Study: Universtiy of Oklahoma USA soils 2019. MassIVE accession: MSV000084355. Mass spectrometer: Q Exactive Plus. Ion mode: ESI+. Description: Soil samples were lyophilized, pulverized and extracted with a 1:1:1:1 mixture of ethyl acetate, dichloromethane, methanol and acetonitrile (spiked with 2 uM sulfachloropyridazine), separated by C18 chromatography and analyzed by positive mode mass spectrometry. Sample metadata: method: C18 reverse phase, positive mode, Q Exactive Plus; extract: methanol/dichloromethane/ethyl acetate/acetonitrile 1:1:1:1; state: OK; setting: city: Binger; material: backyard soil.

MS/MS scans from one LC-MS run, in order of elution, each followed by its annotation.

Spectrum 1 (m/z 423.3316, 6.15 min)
57.071	148	C4H9+
59.050	999	C3H7O+
115.112	88	C7H15O+
117.091	82	C6H13O2+
173.153	143	C10H21O2+
-> Ion formula C22H47O7+; adduct and structure open. Class: Organooxygen compounds. (p = 0.99).
Structure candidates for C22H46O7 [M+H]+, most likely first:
  CCCCOCC(C)OCC(C)OCC(C)OCC(C)OCC(C)OCC(C)O, p=0.23
  CCCCOC(C)COC(C)COC(C)COC(C)COC(C)COC(C)CO, p=0.06
  CC(C)COC(C)COC(C)COC(C)COC(C)COC(C)COC(C)CO, p=0.05
  other, p=0.66

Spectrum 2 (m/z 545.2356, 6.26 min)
81.070	44	C6H9+
83.049	42	C5H7O+
91.055	734	C7H7+
93.070	48	C7H9+
105.070	116	C8H9+
117.070	235	C9H9+
119.086	296	C9H11+
128.062	42
129.070	113	C10H9+
131.086	50	C10H11+
141.070	108	C11H9+
143.085	139	C11H11+
145.101	37	C11H13+
167.086	60	C13H11+
181.101	125	C14H13+
223.148	119	C17H19+
485.214	320	C25H34NaO8+
545.236	999	C27H38NaO10+ (precursor)
-> Ion C27H38NaO10+, likely [M+Na]+ of C27H38O10; structure open. (p = 0.93)

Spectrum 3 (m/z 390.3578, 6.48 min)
57.071	58	C4H9+
70.066	81	C4H8N+
82.066	12	C5H8N+
86.060	120	C4H8NO+
88.076	129	C4H10NO+
88.126	9
112.076	17	C6H10NO+
114.091	19	C6H12NO+
130.086	96	C6H12NO2+
148.097	12	C6H14NO3+
204.159	78	C10H22NO3+
260.126	22
316.284	41	C18H38NO3+
390.357	999	C22H48NO4+ (precursor)
-> Ion C22H48NO4+, likely [M+H]+ of C22H47NO4; structure open. (p = 0.99)

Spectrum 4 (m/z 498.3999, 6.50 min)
57.071	148	C4H9+
59.050	999	C3H7O+
70.007	64
115.112	130	C7H15O+
117.091	78	C6H13O2+
173.154	269	C10H21O2+
-> Ion C25H56NO8+, likely [M+NH4]+ of C25H52O8; structure open. Class: Organooxygen compounds. (p = 0.96).
Structure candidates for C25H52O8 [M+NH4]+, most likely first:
  CCCCOCC(C)OCC(C)OCC(C)OCC(C)OCC(C)OCC(C)OCC(C)O, p=0.25
  CCCCOC(C)COC(C)COC(C)COC(C)COC(C)COC(C)COC(C)CO, p=0.07
  other, p=0.68

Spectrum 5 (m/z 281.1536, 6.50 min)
57.071	95	C4H9+
71.086	83	C5H11+
84.960	679
91.054	999	C7H7+
105.070	618	C8H9+
117.070	333	C9H9+
129.070	98	C10H9+
131.086	691	C10H11+
141.070	67	C11H9+
143.086	96	C11H11+
157.101	236	C12H13+
194.944	60
203.105	57
216.951	426
225.132	112
234.953	505
257.968	387
263.143	116	C19H19O+
-> Ion formula C19H21O2+; adduct and structure open. (p = 0.91).
Structure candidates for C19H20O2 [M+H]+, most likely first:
  5-Hydroxy-1,7-diphenyl-6-hepten-3-one, O=C(CCc1ccccc1)CC(O)C=Cc1ccccc1, p=0.12
  other, p=0.88

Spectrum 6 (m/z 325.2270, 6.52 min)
148.075	77	C9H10NO+
176.107	174	C11H14NO+
253.133	82	C16H17N2O+
281.164	999	C18H21N2O+
296.188	153	C19H24N2O+•
325.227	759	C21H29N2O+ (precursor)
-> Ion formula C21H29N2O+; adduct and structure open. (p = 1.00)

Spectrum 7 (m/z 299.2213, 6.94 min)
57.071	85	C4H9+
71.086	81	C5H11+
81.070	152	C6H9+
95.086	558	C7H11+
123.081	316	C8H11O+
141.091	363	C8H13O2+
151.075	219	C9H11O2+
169.086	999	C9H13O3+
187.097	215	C9H15O4+
205.133	40
-> Ion C17H31O4+, likely [M+H]+ of C17H30O4; structure open. (p = 0.91)

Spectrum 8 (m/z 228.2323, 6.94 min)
55.055	22	C4H7+
57.071	108	C4H9+
60.045	14	C2H6NO+
67.055	11	C5H7+
69.071	21	C5H9+
71.086	37	C5H11+
74.060	47	C3H8NO+
81.070	19	C6H9+
88.076	145	C4H10NO+
95.086	39	C7H11+
97.065	11	C6H9O+
97.101	12	C7H13+
102.092	80	C5H12NO+
109.101	18	C8H13+
116.107	17	C6H14NO+
163.940	16
186.956	13
228.232	999	C14H30NO+ (precursor)
-> Tetradecanamide, CCCCCCCCCCCCCC(N)=O or a close isomer (C14H29NO, [M+H]+). (p = 0.90).
Structure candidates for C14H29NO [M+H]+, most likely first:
  Tetradecanamide, CCCCCCCCCCCCCC(N)=O, p=0.90
  other, p=0.10

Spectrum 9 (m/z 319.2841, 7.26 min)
57.071	583	C4H9+
71.086	284	C5H11+
85.102	153	C6H13+
89.060	999
133.086	303
151.096	543	C6H15O4+
-> C18H38O4, seen as [M+H]+. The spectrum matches Triethylene Glycol Monododecyl Ether, CCCCCCCCCCCCOCCOCCOCCO (MSI level 2). Branching and double-bond position are not determined by this spectrum.

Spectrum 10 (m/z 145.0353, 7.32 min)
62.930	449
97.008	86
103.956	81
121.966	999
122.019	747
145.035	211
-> No annotation.

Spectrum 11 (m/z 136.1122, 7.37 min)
91.055	603	C7H7+
94.065	57	C6H8N+
109.076	256
118.065	114
119.086	75	C9H11+
134.097	305
136.112	999	C9H14N+ (precursor)
-> Ion formula C9H14N+; adduct and structure open. (p = 1.00)

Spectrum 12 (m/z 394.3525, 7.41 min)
57.071	604	C4H9+
71.086	512	C5H11+
85.102	259	C6H13+
89.060	999
110.039	40
124.087	42
133.086	366
177.112	102
195.122	910	C8H19O5+
304.350	42
377.325	579	C21H45O5+
-> Ion C21H48NO5+, likely [M+NH4]+ of C21H44O5; structure open. Class: Organooxygen compounds. (p = 0.98).
Structure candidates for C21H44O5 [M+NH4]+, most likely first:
  2-[2-[2-(2-tridecoxyethoxy)ethoxy]ethoxy]ethanol, CCCCCCCCCCCCCOCCOCCOCCOCCO, p=0.30
  2-[2-[2-[2-(11-methyldodecoxy)ethoxy]ethoxy]ethoxy]ethanol, CC(C)CCCCCCCCCCOCCOCCOCCOCCO, p=0.05
  other, p=0.65

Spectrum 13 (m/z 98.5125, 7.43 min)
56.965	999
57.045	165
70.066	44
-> No annotation.

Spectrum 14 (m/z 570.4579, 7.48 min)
57.071	59	C4H9+
89.060	999	C4H9O2+
133.086	510	C6H13O3+
177.112	212	C8H17O4+
371.228	517	C16H35O9+
463.196	43
-> Ion C29H64NO9+, likely [M+NH4]+ of C29H60O9; structure open. Class: Organooxygen compounds. (p = 0.94).
Structure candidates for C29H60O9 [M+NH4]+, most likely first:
  CCCCCCCCCCCC(C)OCCOCCOCCOCCOCCOCCOCCOCCO, p=0.26
  CCCCCCCCCCCCCOCCOCCOCCOCCOCCOCCOCCOCCO, p=0.14
  CCCCCCCCCCC(CC)OCCOCCOCCOCCOCCOCCOCCOCCO (in silico), p=0.04
  CCCCCCC(CCCCCC)OCCOCCOCCOCCOCCOCCOCCOCCO (in silico), p=0.03
  other, p=0.53

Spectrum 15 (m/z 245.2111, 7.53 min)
57.071	346	C4H9+
71.086	413	C5H11+
73.029	999	C3H5O2+
91.039	649	C3H7O3+
-> Ion C14H29O3+, likely [M+H]+ of C14H28O3; structure open. (p = 0.99).
Structure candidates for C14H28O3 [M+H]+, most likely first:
  undecyl 3-hydroxypropanoate, CCCCCCCCCCCOC(=O)CCO, p=0.31
  other, p=0.69

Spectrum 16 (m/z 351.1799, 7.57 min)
55.019	43	C3H3O+
69.998	170
90.977	42
91.055	124	C7H7+
147.080	999	C10H11O+
169.086	77	C9H13O3+
-> Ion formula C19H27O6+; adduct and structure open. (p = 0.99)

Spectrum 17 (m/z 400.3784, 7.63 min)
57.071	141	C4H9+
71.086	75	C5H11+
311.294	999	C20H39O2+
400.378	586	C24H50NO3+ (precursor)
-> Ion C24H50NO3+, likely [M]+ of C24H50NO3; structure open. (p = 0.82).
Structure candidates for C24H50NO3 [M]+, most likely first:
  2-hydroxyethyl-dimethyl-(2-octadecanoyloxyethyl)azanium, CCCCCCCCCCCCCCCCCC(=O)OCC[N+](C)(C)CCO, p=0.49
  other, p=0.51

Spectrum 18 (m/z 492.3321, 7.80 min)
87.044	201	C4H7O2+
131.086	212	C10H11+
143.085	61	C11H11+
173.132	999	C13H17+
185.132	157	C14H17+
255.211	199	C19H27+
327.232	266	C22H31O2+
-> Ion C28H46NO6+, likely [M+NH4]+ of C28H42O6; structure open. Class: Prenol lipids. (p = 0.97).
Structure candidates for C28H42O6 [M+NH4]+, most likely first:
  CC(=O)OCCOCCOCCOC(=O)C1(C)CCCC2(C)c3ccc(C(C)C)cc3CCC12 (in silico), p=0.21
  other, p=0.79

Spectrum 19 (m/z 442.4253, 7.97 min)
57.071	294	C4H9+
70.066	77	C4H8N+
73.029	83	C3H5O2+
88.076	118	C4H10NO+
102.092	83	C5H12NO+
171.138	603	C10H19O2+
298.310	416	C19H40NO+
442.425	999	C27H56NO3+ (precursor)
-> Ion formula C27H56NO3+; adduct and structure open. Class: Fatty Acyls. (p = 0.97)

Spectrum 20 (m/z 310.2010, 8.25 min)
57.071	62	C4H9+
69.071	54	C5H9+
85.029	259	C4H5O2+
93.071	45	C7H9+
107.049	407	C7H7O+
107.085	59	C8H11+
121.065	62	C8H9O+
121.101	77	C9H13+
145.101	187	C11H13+
147.118	50	C11H15+
162.128	255	C11H16N+
163.111	339	C11H15O+
180.138	75	C11H18NO+
190.122	446	C12H16NO+
208.132	329	C12H18NO2+
218.116	159
236.128	510	C13H18NO3+
254.138	999	C13H20NO4+
-> Ion formula C17H28NO4+; adduct and structure open. (p = 0.99)

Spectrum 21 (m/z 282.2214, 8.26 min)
55.055	48	C4H7+
57.071	73	C4H9+
67.055	14	C5H7+
69.070	99	C5H9+
71.086	24	C5H11+
81.070	24	C6H9+
83.086	60	C6H11+
93.070	22	C7H9+
95.086	23	C7H11+
97.101	71	C7H13+
100.076	15
109.101	18	C8H13+
134.096	326	C9H12N+
210.128	14	C15H16N+
211.136	45	C15H17N+•
247.242	44
265.252	26
282.221	999	C20H28N+ (precursor)
-> Ion formula C20H28N+; adduct and structure open. (p = 1.00).
Structure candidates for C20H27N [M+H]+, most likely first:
  DBDPA, CC(C)(C)c1ccc(Nc2ccc(C(C)(C)C)cc2)cc1, p=0.10
  N-phenyl-4-(2,4,4-trimethylpentan-2-yl)aniline, CC(C)(C)CC(C)(C)c1ccc(Nc2ccccc2)cc1, p=0.05
  other, p=0.85

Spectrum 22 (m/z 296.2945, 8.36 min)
57.071	168	C4H9+
58.066	578	C3H8N+
71.086	82	C5H11+
81.070	28	C6H9+
85.102	56	C6H13+
296.294	999	C19H38NO+ (precursor)
-> Ion formula C19H38NO+; adduct and structure open. (p = 1.00)

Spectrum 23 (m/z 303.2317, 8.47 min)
57.071	122	C4H9+
71.086	171	C5H11+
91.055	264	C7H7+
93.070	44	C7H9+
117.070	53	C9H9+
123.117	44	C9H15+
131.085	999	C10H11+
145.101	141	C11H13+
149.132	42	C11H17+
173.096	461	C12H13O+
191.106	315	C12H15O2+
303.232	46	C20H31O2+ (precursor)
-> Ion formula C20H31O2+; adduct and structure open. (p = 1.00)

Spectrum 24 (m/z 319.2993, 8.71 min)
55.055	102	C4H7+
67.055	697	C5H7+
69.070	108	C5H9+
79.055	104	C6H7+
81.070	885	C6H9+
83.086	95	C6H11+
93.070	116	C7H9+
95.086	737	C7H11+
97.101	53	C7H13+
107.086	68	C8H11+
109.101	380	C8H13+
121.101	96	C9H13+
123.117	202	C9H15+
135.116	79	C10H15+
137.132	90	C10H17+
151.148	54	C11H19+
301.288	100	C22H37+
319.299	999	C22H39O+ (precursor)
-> Ion formula C22H39O+; adduct and structure open. (p = 1.00)

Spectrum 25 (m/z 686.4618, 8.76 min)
59.050	57	C3H7O+
83.050	277	C5H7O+
107.049	801	C7H7O+
149.060	274	C9H9O2+
159.080	52	C11H11O+
163.111	386	C11H15O+
173.081	62	C8H13O4+
203.144	93	C14H19O+
205.122	124	C13H17O2+
219.174	513	C15H23O+
279.122	879	C15H19O5+
335.185	144	C19H27O5+
415.175	47	C23H27O7+
445.185	999	C24H29O8+
501.245	81
-> Ion C40H64NO8+, likely [M+NH4]+ of C40H60O8; structure open. Class: Benzene and substituted derivatives. (p = 0.95).
Structure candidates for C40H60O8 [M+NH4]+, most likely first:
  CC(C)(C)c1cc(CCC(=O)OCC2(COC(=O)CCc3cc(C(C)(C)C)c(O)c(C(C)(C)C)c3)COCOC2)cc(C(C)(C)C)c1O (in silico), p=0.19
  CC(COC=O)(COC(=O)CCc1cc(C(C)(C)C)c(O)c(C(C)(C)C)c1)COC(=O)CCc1cc(C(C)(C)C)c(O)c(C(C)(C)C)c1, p=0.05
  other, p=0.76

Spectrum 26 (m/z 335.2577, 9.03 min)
57.071	134	C4H9+
71.086	113	C5H11+
107.049	999	C7H7O+
149.059	238	C9H9O2+
167.070	88	C9H11O3+
-> Ion C21H35O3+, likely [M+H]+ of C21H34O3; structure open. (p = 0.99)

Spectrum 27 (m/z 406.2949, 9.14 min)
57.071	131	C4H9+
69.070	90	C5H9+
71.086	127	C5H11+
106.065	50	C7H8N+
108.045	47	C6H6NO+
120.044	82	C7H6NO+
136.039	64	C7H6NO2+
154.050	634	C7H8NO3+
182.045	912	C8H8NO4+
204.175	58	C14H22N+
248.165	43	C15H22NO2+
294.169	999	C16H24NO4+
406.294	166	C24H40NO4+ (precursor)
-> Ion C24H40NO4+, likely [M+H]+ of C24H39NO4; structure open. (p = 0.91).
Structure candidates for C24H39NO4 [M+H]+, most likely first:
  dioctyl 5-aminobenzene-1,3-dicarboxylate, CCCCCCCCOC(=O)c1cc(N)cc(C(=O)OCCCCCCCC)c1, p=0.08
  bis(2-ethylhexyl) 5-aminobenzene-1,3-dicarboxylate, CCCCC(CC)COC(=O)c1cc(N)cc(C(=O)OCC(CC)CCCC)c1, p=0.05
  other, p=0.87

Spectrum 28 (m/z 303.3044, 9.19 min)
55.055	85	C4H7+
57.071	67	C4H9+
67.055	283	C5H7+
69.070	118	C5H9+
79.055	220	C6H7+
81.070	369	C6H9+
83.086	95	C6H11+
93.070	361	C7H9+
95.086	337	C7H11+
97.101	54	C7H13+
107.086	281	C8H11+
109.101	163	C8H13+
121.101	335	C9H13+
123.117	68	C9H15+
135.117	322	C10H15+
149.132	208	C11H17+
163.148	81	C12H19+
303.304	999	C22H39+ (precursor)
-> Ion formula C22H39+; adduct and structure open. (p = 0.98).
Structure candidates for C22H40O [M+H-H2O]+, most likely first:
  2-ethyl-3-[(2Z,5Z)-octadeca-2,5-dienyl]oxirane, CCCCCCCCCCCCC=CCC=CCC1OC1CC, p=0.05
  CCC=CCC=CCC=CC(O)CCCCCCCCCCC (in silico), p=0.03
  2-dodecyl-3-[(2Z,5Z)-octa-2,5-dienyl]oxirane, CCC=CCC=CCC1OC1CCCCCCCCCCCC, p=0.03
  other, p=0.89

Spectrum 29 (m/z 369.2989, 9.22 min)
57.071	175	C4H9+
71.086	208	C5H11+
81.034	47	C5H5O+
99.044	695	C5H7O2+
127.039	999	C6H7O3+
145.049	208	C6H9O4+
369.298	45	C22H41O4+ (precursor)
-> Ion C22H41O4+, likely [M+H]+ of C22H40O4; structure open. Class: Fatty Acyls. (p = 0.94)

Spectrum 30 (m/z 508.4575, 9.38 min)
57.071	353	C4H9+
71.086	298	C5H11+
73.876	52
85.102	213	C6H13+
89.060	999
133.086	521
177.112	115
239.148	342	C10H23O6+
341.346	69
377.425	58
479.156	66
491.432	509	C28H59O6+
-> Ion C28H62NO6+, likely [M+NH4]+ of C28H58O6; structure open. Class: Organooxygen compounds. (p = 0.95).
Structure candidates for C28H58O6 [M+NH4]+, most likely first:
  2-[2-[2-[2-(2-octadecoxyethoxy)ethoxy]ethoxy]ethoxy]ethanol, CCCCCCCCCCCCCCCCCCOCCOCCOCCOCCOCCO, p=0.48
  other, p=0.52

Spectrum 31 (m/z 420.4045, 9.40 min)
57.071	316	C4H9+
71.086	272	C5H11+
85.102	166	C6H13+
89.060	999
133.086	257
151.096	791	C6H15O4+
403.379	248	C24H51O4+
-> Ion C24H54NO4+, likely [M+NH4]+ of C24H50O4; structure open. Class: Organooxygen compounds. (p = 0.99).
Structure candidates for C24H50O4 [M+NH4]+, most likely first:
  2-[2-(2-octadecoxyethoxy)ethoxy]ethanol, CCCCCCCCCCCCCCCCCCOCCOCCOCCO, p=0.46
  CC(C)CCCCCCCCCCCCCCCOCCOCCOCCO (in silico), p=0.06
  other, p=0.48

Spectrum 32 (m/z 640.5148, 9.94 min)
57.071	262	C4H9+
71.086	105	C5H11+
110.060	372	C6H8NO+
128.071	100	C6H10NO2+
138.055	312	C7H8NO2+
156.065	755	C7H10NO3+
184.060	841	C8H10NO4+
268.191	143	C15H26NO3+
296.185	999	C16H26NO4+
314.196	321	C16H28NO5+
426.320	373	C24H44NO5+
-> Ion C37H70NO7+, likely [M+H]+ of C37H69NO7; structure open. (p = 0.95)
